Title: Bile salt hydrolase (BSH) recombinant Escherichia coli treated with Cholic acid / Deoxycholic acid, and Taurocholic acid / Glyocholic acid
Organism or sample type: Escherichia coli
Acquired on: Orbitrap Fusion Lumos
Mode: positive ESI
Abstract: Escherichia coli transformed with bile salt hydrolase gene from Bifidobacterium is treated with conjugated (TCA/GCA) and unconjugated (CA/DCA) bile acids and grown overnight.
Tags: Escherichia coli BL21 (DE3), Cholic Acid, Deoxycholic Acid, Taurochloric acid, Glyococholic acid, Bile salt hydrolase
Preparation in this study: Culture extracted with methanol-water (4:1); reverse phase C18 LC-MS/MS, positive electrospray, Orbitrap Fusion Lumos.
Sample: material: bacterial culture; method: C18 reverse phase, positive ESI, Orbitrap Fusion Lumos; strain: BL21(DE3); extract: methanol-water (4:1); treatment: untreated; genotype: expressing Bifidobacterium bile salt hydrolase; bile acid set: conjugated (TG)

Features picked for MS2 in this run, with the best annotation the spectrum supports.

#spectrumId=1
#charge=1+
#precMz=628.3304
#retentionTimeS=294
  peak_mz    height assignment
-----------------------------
   86.096       4.1 C5H12N+
  127.086       6.6 C6H11N2O+
  155.081      13.1 C7H11N2O2+
  186.124       6.0 C8H16N3O2+
  187.071       4.8 C7H11N2O4+
  243.134       7.2 C11H19N2O4+
  284.124      20.1 C12H18N3O5+
  285.127      14.9 C21H17O+
  415.219      54.4 C18H31N4O7+
  416.222     100.0
Interpretation: Ion C27H46N7O10+, likely [M+H]+ of C27H45N7O10; structure open. Estimated probability 0.96.
Ranked candidates for C27H45N7O10 [M+H]+: CCC(C)C(NC(=O)C(CCC(=O)O)NC(=O)CNC(=O)C1CCCN1C(=O)C(NC(=O)C(N)CC(N)=O)C(C)C)C(=O)O (in silico), p=0.08; CC(C)CC(NC(=O)C(CCC(=O)O)NC(=O)CNC(=O)C1CCCN1C(=O)C(NC(=O)C(N)CC(N)=O)C(C)C)C(=O)O (in silico), p=0.03; something else, p=0.89

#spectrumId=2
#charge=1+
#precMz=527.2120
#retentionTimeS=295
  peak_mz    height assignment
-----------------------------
   72.081      29.7 C4H10N+
   86.096      13.3 C5H12N+
  183.113      16.7 C9H15N2O2+
  201.123      97.4 C9H17N2O3+
  229.118      25.3 C10H17N2O4+
  266.150      18.0 C13H20N3O3+
  299.100      27.4 C9H20N2O7P+
  312.155      42.1 C14H22N3O5+
  429.234      61.2 C19H33N4O7+ loss of H3PO4
  527.211     100.0 C19H36N4O11P+ (precursor)
Interpretation: Ion C19H36N4O11P+, likely [M+H]+ of C19H35N4O11P; structure open. Estimated probability 1.00.

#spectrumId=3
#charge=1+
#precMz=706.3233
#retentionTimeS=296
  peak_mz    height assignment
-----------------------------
  216.099       5.2 C9H10N7+
  217.083       4.0
  226.120       5.6
  251.123       4.6
  279.118       3.1
  323.173       3.5
  331.163      15.1
  428.193       3.6
  428.216     100.0
  706.326      18.1 C32H48N7O9S+ (precursor)
Interpretation: Ion C32H48N7O9S+, likely [M+H]+ of C32H47N7O9S; structure open. Estimated probability 0.93.
Ranked candidates for C32H47N7O9S [M+H]+: CSCCC(N)C(=O)NC(Cc1ccccc1)C(=O)N1CCCC1C(=O)N1CCCC1C(=O)NC(CCC(N)=O)C(=O)NC(CO)C(=O)O (in silico), p=0.19; something else, p=0.81

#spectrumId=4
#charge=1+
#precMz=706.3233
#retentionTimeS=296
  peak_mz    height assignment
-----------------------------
  115.087       3.9
  216.099       7.2 C9H10N7+
  217.083       5.7 C9H9N6O+
  226.120       8.0
  251.123       6.3
  279.118       3.7
  331.163      16.9
  332.166      11.4 C10H26N3O9+
  428.217      81.6
  429.220     100.0 C24H33N2O3S+
Interpretation: Ion C32H48N7O9S+, likely [M+H]+ of C32H47N7O9S; structure open. Estimated probability 0.92.
Ranked candidates for C32H47N7O9S [M+H]+: CSCCC(N)C(=O)NC(Cc1ccccc1)C(=O)N1CCCC1C(=O)N1CCCC1C(=O)NC(CCC(N)=O)C(=O)NC(CO)C(=O)O (in silico), p=0.19; something else, p=0.81

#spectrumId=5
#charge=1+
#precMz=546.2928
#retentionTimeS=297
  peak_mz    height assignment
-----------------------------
  116.070      12.3 C5H10NO2+
  136.076      13.4 C8H10NO+
  143.118       6.9 C7H15N2O+
  233.128      67.5 C13H17N2O2+
  261.123      67.3 C14H17N2O3+
  268.165       7.5 C13H22N3O3+
  279.134       9.1 C14H19N2O4+
  376.187     100.0 C19H26N3O5+
  431.229      11.2 C22H31N4O5+
  546.292      11.6 C27H40N5O7+ (precursor)
Interpretation: Ion C27H40N5O7+, likely [M+H]+ of C27H39N5O7; structure open. Estimated probability 0.98.
Ranked candidates for C27H39N5O7 [M+H]+: CC(N)C(=O)NC(C(=O)N1CCCC1C(=O)NC(Cc1ccc(O)cc1)C(=O)N1CCCC1C(=O)O)C(C)C, p=0.09; CCC(C)C(NC(=O)CN)C(=O)N1CCCC1C(=O)NC(Cc1ccc(O)cc1)C(=O)N1CCCC1C(=O)O (in silico), p=0.03; something else, p=0.88

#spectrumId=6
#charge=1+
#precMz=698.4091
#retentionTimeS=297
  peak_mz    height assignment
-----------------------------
  183.150      40.3
  211.145      28.4
  217.119      40.1 C10H13N6+
  294.183      16.4
  312.193      60.6 C16H22N7+
  318.168      28.0 C14H20N7O2+
  383.231      13.4 C21H29N5O2+•
  482.300      83.9
  528.306     100.0 C29H42N3O6+
  698.412      43.4 C32H56N7O10+ (precursor)
Interpretation: Ion C32H56N7O10+, likely [M+H]+ of C32H55N7O10; structure open. Estimated probability 0.97.

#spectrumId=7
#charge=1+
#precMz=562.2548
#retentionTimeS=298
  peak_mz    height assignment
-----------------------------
  110.071       7.8 C5H8N3+
  171.076      11.2 C7H11N2O3+
  183.149      46.9 C10H19N2O+
  211.144      36.2 C11H19N2O2+
  219.080      10.8
  247.075      10.5
  316.187     100.0 C14H26N3O5+
  344.127      15.8 C14H22N3O5S+
  457.211      12.4 C20H33N4O6S+
  562.260      18.5 C23H40N5O9S+ (precursor)
Interpretation: Ion C23H40N5O9S+, likely [M+H]+ of C23H39N5O9S; structure open. Estimated probability 0.99.
Ranked candidates for C23H39N5O9S [M+H]+: CCC(C)C(NC(=O)C1CCCN1C(=O)C(CCSC)NC(=O)C(N)CC(=O)O)C(=O)NC(CO)C(=O)O (in silico), p=0.11; CSCCC(NC(=O)C(N)CC(=O)O)C(=O)N1CCCC1C(=O)NC(CC(C)C)C(=O)NC(CO)C(=O)O (in silico), p=0.06; something else, p=0.83

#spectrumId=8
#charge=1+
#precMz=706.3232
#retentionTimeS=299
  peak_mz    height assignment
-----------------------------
  216.099       5.3 C9H10N7+
  217.083       3.9
  226.120       5.8
  251.123       4.3
  279.118       3.2
  323.173       3.4
  331.163      13.9
  428.193       3.5
  428.216     100.0
  706.326      18.6 C32H48N7O9S+ (precursor)
Interpretation: Ion C32H48N7O9S+, likely [M+H]+ of C32H47N7O9S; structure open. Estimated probability 0.93.
Ranked candidates for C32H47N7O9S [M+H]+: CSCCC(N)C(=O)NC(Cc1ccccc1)C(=O)N1CCCC1C(=O)N1CCCC1C(=O)NC(CCC(N)=O)C(=O)NC(CO)C(=O)O (in silico), p=0.19; something else, p=0.81

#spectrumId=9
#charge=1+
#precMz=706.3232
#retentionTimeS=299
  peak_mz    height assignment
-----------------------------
  115.087       4.3 C5H11N2O+
  216.099       6.4 C9H10N7+
  217.083       5.6 C9H9N6O+
  226.120       7.2
  234.110       3.3
  251.122       5.5
  331.163      16.2
  332.166       9.5 C10H26N3O9+
  428.216      79.4
  429.220     100.0 C24H33N2O3S+
Interpretation: Ion C32H48N7O9S+, likely [M+H]+ of C32H47N7O9S; structure open. Class: Polypeptides. Estimated probability 0.92.
Ranked candidates for C32H47N7O9S [M+H]+: CSCCC(N)C(=O)NC(Cc1ccccc1)C(=O)N1CCCC1C(=O)N1CCCC1C(=O)NC(CCC(N)=O)C(=O)NC(CO)C(=O)O (in silico), p=0.19; something else, p=0.81

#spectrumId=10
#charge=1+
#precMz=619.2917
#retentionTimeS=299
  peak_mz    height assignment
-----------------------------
  130.050       5.1 C5H8NO3+
  147.076      12.8 C5H11N2O3+
  182.045       4.2 C8H8NO4+
  183.149       6.9 C10H19N2O+
  244.129      28.5 C10H18N3O4+
  251.121       5.0 C13H19N2OS+
  263.070       3.5
  341.182     100.0 C15H25N4O5+
  357.213      15.9 C16H29N4O5+
  473.206       5.8
Interpretation: Ion C29H43N6O7S+, likely [M+H]+ of C29H42N6O7S; structure open. Estimated probability 0.96.
Ranked candidates for C29H42N6O7S [M+H]+: CSCCC(N)C(=O)NC(Cc1ccccc1)C(=O)N1CCCC1C(=O)N1CCCC1C(=O)NC(CCC(N)=O)C(=O)O (in silico), p=0.22; something else, p=0.78

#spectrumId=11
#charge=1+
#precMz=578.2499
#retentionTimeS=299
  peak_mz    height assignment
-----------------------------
  136.076       7.7 C8H10NO+
  182.045      18.0 C8H8NO4+
  183.149      45.2 C10H19N2O+
  211.144      31.1 C11H19N2O2+
  263.070      14.9
  298.176       4.8 C14H24N3O4+
  316.187     100.0 C14H26N3O5+
  445.212       7.3 C19H33N4O6S+
  473.207      22.3 C20H33N4O7S+
  578.249      12.5 C23H40N5O10S+ (precursor)
Interpretation: Ion C23H40N5O10S+, likely [M+H]+ of C23H39N5O10S; structure open. Estimated probability 1.00.
Ranked candidates for C23H39N5O10S [M+H]+: CCC(C)C(NC(=O)C1CCCN1C(=O)C(CCS(C)=O)NC(=O)C(N)CC(=O)O)C(=O)NC(CO)C(=O)O (in silico), p=0.17; CC(C)CC(NC(=O)C1CCCN1C(=O)C(CCS(C)=O)NC(=O)C(N)CC(=O)O)C(=O)NC(CO)C(=O)O (in silico), p=0.03; something else, p=0.80

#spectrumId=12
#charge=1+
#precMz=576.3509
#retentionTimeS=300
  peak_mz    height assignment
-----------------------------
  110.071      36.3 C5H8N3+
  116.071      10.1 C5H10NO2+
  178.134      17.7 C10H16N3+
  183.149      24.3 C10H19N2O+
  211.144      35.8 C11H19N2O2+
  223.155      31.6 C11H19N4O+
  251.150      46.4 C12H19N4O2+
  326.207      36.8 C16H28N3O4+
  461.287      15.1 C23H37N6O4+
  576.350     100.0 C28H46N7O6+ (precursor)
Interpretation: Ion C28H46N7O6+, likely [M+H]+ of C28H45N7O6; structure open. Class: Polypeptides. Estimated probability 0.98.
Ranked candidates for C28H45N7O6 [M+H]+: CC(C)CC(NC(=O)C1CCCN1C(=O)C(CC(C)C)NC(=O)C(N)Cc1cnc[nH]1)C(=O)N1CCCC1C(=O)O, p=0.13; CCC(C)C(NC(=O)C1CCCN1C(=O)C(NC(=O)C(N)Cc1cnc[nH]1)C(C)CC)C(=O)N1CCCC1C(=O)O (in silico), p=0.04; CCC(C)C(NC(=O)C(N)Cc1cnc[nH]1)C(=O)N1CCCC1C(=O)NC(CC(C)C)C(=O)N1CCCC1C(=O)O (in silico), p=0.03; something else, p=0.80

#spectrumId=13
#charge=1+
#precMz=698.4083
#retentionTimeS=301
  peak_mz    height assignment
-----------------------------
  183.150      37.4
  211.145      29.6
  217.119      38.7 C10H13N6+
  294.183      16.3
  312.193      60.8 C16H22N7+
  318.168      27.4 C14H20N7O2+
  383.231      13.7 C21H29N5O2+•
  482.300      83.2
  528.306     100.0 C29H42N3O6+
  698.412      44.3 C32H56N7O10+ (precursor)
Interpretation: Ion C32H56N7O10+, likely [M+H]+ of C32H55N7O10; structure open. Estimated probability 0.97.

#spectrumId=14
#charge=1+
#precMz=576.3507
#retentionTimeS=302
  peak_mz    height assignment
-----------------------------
  110.071     100.0 C5H8N3+
  183.149      56.2 C10H19N2O+
  211.144      74.1 C11H19N2O2+
  212.147      42.3
  223.155      67.8 C11H19N4O+
  251.150      91.1 C12H19N4O2+
  252.153      60.7
  326.207      55.8 C16H28N3O4+
  327.211      66.8
  462.290      42.1
Interpretation: Ion C28H46N7O6+, likely [M+H]+ of C28H45N7O6; structure open. Class: Polypeptides. Estimated probability 0.98.
Ranked candidates for C28H45N7O6 [M+H]+: CC(C)CC(NC(=O)C1CCCN1C(=O)C(CC(C)C)NC(=O)C(N)Cc1cnc[nH]1)C(=O)N1CCCC1C(=O)O, p=0.13; CCC(C)C(NC(=O)C1CCCN1C(=O)C(NC(=O)C(N)Cc1cnc[nH]1)C(C)CC)C(=O)N1CCCC1C(=O)O (in silico), p=0.04; CCC(C)C(NC(=O)C(N)Cc1cnc[nH]1)C(=O)N1CCCC1C(=O)NC(CC(C)C)C(=O)N1CCCC1C(=O)O (in silico), p=0.03; something else, p=0.80

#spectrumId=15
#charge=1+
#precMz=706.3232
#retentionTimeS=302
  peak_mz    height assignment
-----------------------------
  216.099       5.2 C9H10N7+
  217.083       3.8
  226.120       5.6
  251.123       4.3
  279.118       2.8
  323.173       3.7
  331.163      14.2
  428.193       3.4
  428.216     100.0
  706.326      19.4 C32H48N7O9S+ (precursor)
Interpretation: Ion C32H48N7O9S+, likely [M+H]+ of C32H47N7O9S; structure open. Class: Polypeptides. Estimated probability 0.93.
Ranked candidates for C32H47N7O9S [M+H]+: CSCCC(N)C(=O)NC(Cc1ccccc1)C(=O)N1CCCC1C(=O)N1CCCC1C(=O)NC(CCC(N)=O)C(=O)NC(CO)C(=O)O (in silico), p=0.19; something else, p=0.81

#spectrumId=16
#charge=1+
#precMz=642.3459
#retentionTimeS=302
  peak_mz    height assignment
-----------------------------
  115.087      14.5 C5H11N2O+
  198.124       6.9 C9H16N3O2+
  226.119      37.0 C10H16N3O3+
  227.122      19.5
  355.161      12.8 C15H23N4O6+
  356.165      12.9
  456.217       6.7
  472.240      43.2 C20H34N5O8+
  473.243     100.0
  526.270      15.7
Interpretation: Ion C28H48N7O10+, likely [M+H]+ of C28H47N7O10; structure open. Estimated probability 0.93.

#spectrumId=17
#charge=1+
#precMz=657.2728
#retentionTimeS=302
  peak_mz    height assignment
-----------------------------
  157.097      12.6 C7H13N2O2+
  185.092      19.5 C8H13N2O3+
  186.095       7.8
  235.092      15.6 C8H15N2O6+
  314.135       7.4 C13H20N3O6+
  315.138       5.8 C22H19O2+
  332.145     100.0 C13H22N3O7+
  333.149      88.5 C22H21O3+
  511.223       8.3 C19H35N4O12+
  640.265       5.6
Interpretation: Ion C27H41N6O13+, likely [M+H]+ of C27H40N6O13; structure open. Class: Peptidomimetics. Estimated probability 0.93.
Ranked candidates for C27H40N6O13 [M+H]+: CC(C)C(NC(=O)C(CC(=O)O)NC(=O)C1CCC(=O)N1)C(=O)N1CCCC1C(=O)NC(CO)C(=O)NC(CCC(=O)O)C(=O)O (in silico), p=0.22; something else, p=0.78

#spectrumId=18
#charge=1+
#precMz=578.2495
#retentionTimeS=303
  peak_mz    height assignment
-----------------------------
  110.071      31.9 C5H8N3+
  182.045      28.1 C8H8NO4+
  183.149      66.0 C10H19N2O+
  211.144      51.4 C11H19N2O2+
  223.155      18.0 C11H19N4O+
  251.150      20.8 C12H19N4O2+
  252.154      19.7 C13H22N3S+
  263.070      20.7
  316.187     100.0 C14H26N3O5+
  473.207      34.2 C20H33N4O7S+
Interpretation: Ion C23H40N5O10S+, likely [M+H]+ of C23H39N5O10S; structure open. Estimated probability 0.98.

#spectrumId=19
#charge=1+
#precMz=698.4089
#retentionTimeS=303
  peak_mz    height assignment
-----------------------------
  183.150      37.5
  211.145      30.9
  217.119      38.9 C10H13N6+
  294.183      17.1
  312.193      64.1 C16H22N7+
  318.168      28.8 C14H20N7O2+
  383.231      14.3 C21H29N5O2+•
  482.300      86.0
  528.306     100.0 C29H42N3O6+
  698.412      45.4 C32H56N7O10+ (precursor)
Interpretation: Ion C32H56N7O10+, likely [M+H]+ of C32H55N7O10; structure open. Estimated probability 0.97.

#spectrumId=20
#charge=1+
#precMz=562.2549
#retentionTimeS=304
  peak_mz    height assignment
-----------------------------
   86.096       6.4 C5H12N+
  171.076       9.2 C7H11N2O3+
  183.149      51.0 C10H19N2O+
  211.144      36.6 C11H19N2O2+
  219.080      11.1
  247.075      11.1
  316.187     100.0 C14H26N3O5+
  344.128      16.0 C14H22N3O5S+
  457.212      12.1 C20H33N4O6S+
  562.255       7.1 C23H40N5O9S+ (precursor)
Interpretation: Ion C23H40N5O9S+, likely [M+H]+ of C23H39N5O9S; structure open. Class: Polypeptides. Estimated probability 1.00.
Ranked candidates for C23H39N5O9S [M+H]+: CCC(C)C(NC(=O)C1CCCN1C(=O)C(CCSC)NC(=O)C(N)CC(=O)O)C(=O)NC(CO)C(=O)O (in silico), p=0.11; CSCCC(NC(=O)C(N)CC(=O)O)C(=O)N1CCCC1C(=O)NC(CC(C)C)C(=O)NC(CO)C(=O)O (in silico), p=0.06; something else, p=0.83
